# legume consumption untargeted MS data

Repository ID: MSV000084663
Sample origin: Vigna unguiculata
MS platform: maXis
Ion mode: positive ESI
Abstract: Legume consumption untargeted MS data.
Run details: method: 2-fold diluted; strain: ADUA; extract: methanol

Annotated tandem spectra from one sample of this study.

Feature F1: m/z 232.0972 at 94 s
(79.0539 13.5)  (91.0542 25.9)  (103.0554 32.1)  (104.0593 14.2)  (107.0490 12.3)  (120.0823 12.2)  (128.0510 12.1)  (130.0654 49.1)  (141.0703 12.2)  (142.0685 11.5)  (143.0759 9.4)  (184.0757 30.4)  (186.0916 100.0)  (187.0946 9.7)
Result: Precursor ion composition C13H14NO3+; no structure assigned.
Assigned peaks: 186.0916 C12H12NO+ loss of CH2O2; 184.0757 C12H10NO+ loss of CH4O2; 141.0703 C11H9+ loss of C2H5NO3; 130.0654 C9H8N+; 107.0490 C7H7O+; 103.0554 C8H7+; 91.0542 C7H7+; 79.0539 C6H7+

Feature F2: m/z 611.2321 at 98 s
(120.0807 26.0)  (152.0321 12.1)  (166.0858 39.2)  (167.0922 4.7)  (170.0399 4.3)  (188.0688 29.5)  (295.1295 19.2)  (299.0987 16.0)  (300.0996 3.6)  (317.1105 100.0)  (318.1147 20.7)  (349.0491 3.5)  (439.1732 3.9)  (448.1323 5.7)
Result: Ion formula C28H36N4NaO10+; adduct and structure open. Class: Carboxylic acids and derivatives.
Assigned peaks: 448.1323 C18H23N3NaO9+; 295.1295 C14H19N2O5+; 188.0688 C9H11NNaO2+; 167.0922 C6H15O5+; 166.0858 C7H10N4O+•; 152.0321 C5H7NNaO3+; 120.0807 C8H10N+

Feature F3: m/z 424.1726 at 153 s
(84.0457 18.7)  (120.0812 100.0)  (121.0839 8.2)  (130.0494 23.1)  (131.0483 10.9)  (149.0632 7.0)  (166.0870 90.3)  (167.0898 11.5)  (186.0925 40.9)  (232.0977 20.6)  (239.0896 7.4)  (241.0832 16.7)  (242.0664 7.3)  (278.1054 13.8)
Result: Likely formula C19H25N3O8 ([M+H]+, ion C19H26N3O8+). Class: Carboxylic acids and derivatives.
Ranked candidates for C19H25N3O8 [M+H]+: NC(CCC(=O)NC(CCC(=O)NC(Cc1ccccc1)C(=O)O)C(=O)O)C(=O)O (in silico), p=17%; NC(CCC(=O)NC(CCC(=O)O)C(=O)NC(Cc1ccccc1)C(=O)O)C(=O)O (in silico), p=3%; none of these, p=80%
Assigned peaks: 278.1054 C17H14N2O2+•; 242.0664 C10H12NO6+; 241.0832 C10H13N2O5+; 239.0896 C7H15N2O7+; 232.0977 C13H14NO3+; 186.0925 C12H12NO+; 166.0870 C9H12NO2+; 131.0483 C7H5N3+•; 130.0494 C5H8NO3+; 120.0812 C8H10N+

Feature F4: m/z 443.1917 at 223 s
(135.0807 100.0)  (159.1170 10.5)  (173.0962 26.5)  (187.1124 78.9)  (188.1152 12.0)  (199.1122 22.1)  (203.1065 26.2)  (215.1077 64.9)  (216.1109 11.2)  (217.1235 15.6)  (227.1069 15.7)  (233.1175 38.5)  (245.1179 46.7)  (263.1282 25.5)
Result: Likely formula C21H30O10 ([M+H]+, ion C21H31O10+). Class: Prenol lipids.
Ranked candidates for C21H30O10 [M+H]+: CC(C=CC1(O)C(C)=CC(=O)CC1(C)COC1OC(CO)C(O)C(O)C1O)=CC(=O)O, p=8%; CC(C=CC1(O)C(COC2OC(CO)C(O)C(O)C2O)=CC(=O)CC1(C)C)=CC(=O)O, p=5%; none of these, p=87%
Assigned peaks: 263.1282 C15H19O4+; 245.1179 C15H17O3+; 233.1175 C14H17O3+; 227.1069 C15H15O2+; 217.1235 C14H17O2+; 215.1077 C14H15O2+; 203.1065 C13H15O2+; 199.1122 C14H15O+; 187.1124 C13H15O+; 173.0962 C12H13O+; 159.1170 C12H15+; 135.0807 C9H11O+

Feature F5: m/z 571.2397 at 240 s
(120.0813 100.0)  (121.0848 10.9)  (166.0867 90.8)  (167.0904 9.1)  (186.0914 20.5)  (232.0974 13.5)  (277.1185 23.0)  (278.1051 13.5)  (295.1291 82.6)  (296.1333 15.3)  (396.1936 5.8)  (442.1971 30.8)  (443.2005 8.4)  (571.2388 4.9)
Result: Likely formula C28H34N4O9 ([M+H]+, ion C28H35N4O9+). Class: Carboxylic acids and derivatives.
Ranked candidates for C28H34N4O9 [M+H]+: NC(CCC(=O)NC(Cc1ccccc1)C(=O)NC(CCC(=O)NC(Cc1ccccc1)C(=O)O)C(=O)O)C(=O)O (in silico), p=22%; none of these, p=78%
Assigned peaks: 571.2388 C28H35N4O9+ (precursor); 442.1971 C23H28N3O6+; 396.1936 C22H26N3O4+; 295.1291 C14H19N2O5+; 278.1051 C17H14N2O2+•; 277.1185 C14H17N2O4+; 232.0974 C13H14NO3+; 186.0914 C12H12NO+; 166.0867 C9H12NO2+; 120.0813 C8H10N+

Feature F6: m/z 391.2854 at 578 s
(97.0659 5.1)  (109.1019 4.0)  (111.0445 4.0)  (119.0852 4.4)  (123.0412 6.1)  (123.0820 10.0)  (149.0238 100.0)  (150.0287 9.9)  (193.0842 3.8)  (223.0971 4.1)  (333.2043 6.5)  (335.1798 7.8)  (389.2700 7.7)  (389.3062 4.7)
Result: Likely formula C24H38O4 ([M+H]+, ion C24H39O4+). Class: Benzene and substituted derivatives.
Assigned peaks: 223.0971 C12H15O4+; 149.0238 C8H5O3+; 119.0852 C9H11+; 97.0659 C6H9O+

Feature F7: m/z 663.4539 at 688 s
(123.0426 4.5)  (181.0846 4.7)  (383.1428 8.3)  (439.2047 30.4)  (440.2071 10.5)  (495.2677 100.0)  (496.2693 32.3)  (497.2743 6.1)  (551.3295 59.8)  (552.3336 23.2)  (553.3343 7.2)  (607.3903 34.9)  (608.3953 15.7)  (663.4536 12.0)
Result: [M+H]+ of Tris(2,4-di-tert-butylphenyl)phosphate (C42H63O4P); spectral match. CC(C)(C)c1cc(C(C)(C)C)ccc1OP(=O)(Oc1ccc(C(C)(C)C)cc1C(C)(C)C)Oc1ccc(C(C)(C)C)cc1C(C)(C)C. (Organic phosphoric acids and derivatives).
Assigned peaks: 663.4536 C42H64O4P+ (precursor); 607.3903 C38H56O4P+ loss of C4H8; 551.3295 C34H48O4P+; 495.2677 C30H40O4P+; 439.2047 C26H32O4P+; 383.1428 C22H24O4P+

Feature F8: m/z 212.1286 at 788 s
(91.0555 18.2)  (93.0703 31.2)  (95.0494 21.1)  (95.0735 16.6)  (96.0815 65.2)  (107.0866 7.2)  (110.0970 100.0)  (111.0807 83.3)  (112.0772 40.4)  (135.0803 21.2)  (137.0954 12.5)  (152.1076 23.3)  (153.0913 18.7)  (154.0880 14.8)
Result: Ion formula C11H18NO3+; adduct and structure open.
Assigned peaks: 153.0913 C9H13O2+ loss of C2H5NO; 152.1076 C9H14NO+ loss of C2H4O2; 135.0803 C9H11O+ loss of C2H7NO2; 111.0807 C7H11O+; 110.0970 C7H12N+; 107.0866 C8H11+; 96.0815 C6H10N+; 95.0494 C6H7O+; 93.0703 C7H9+; 91.0555 C7H7+
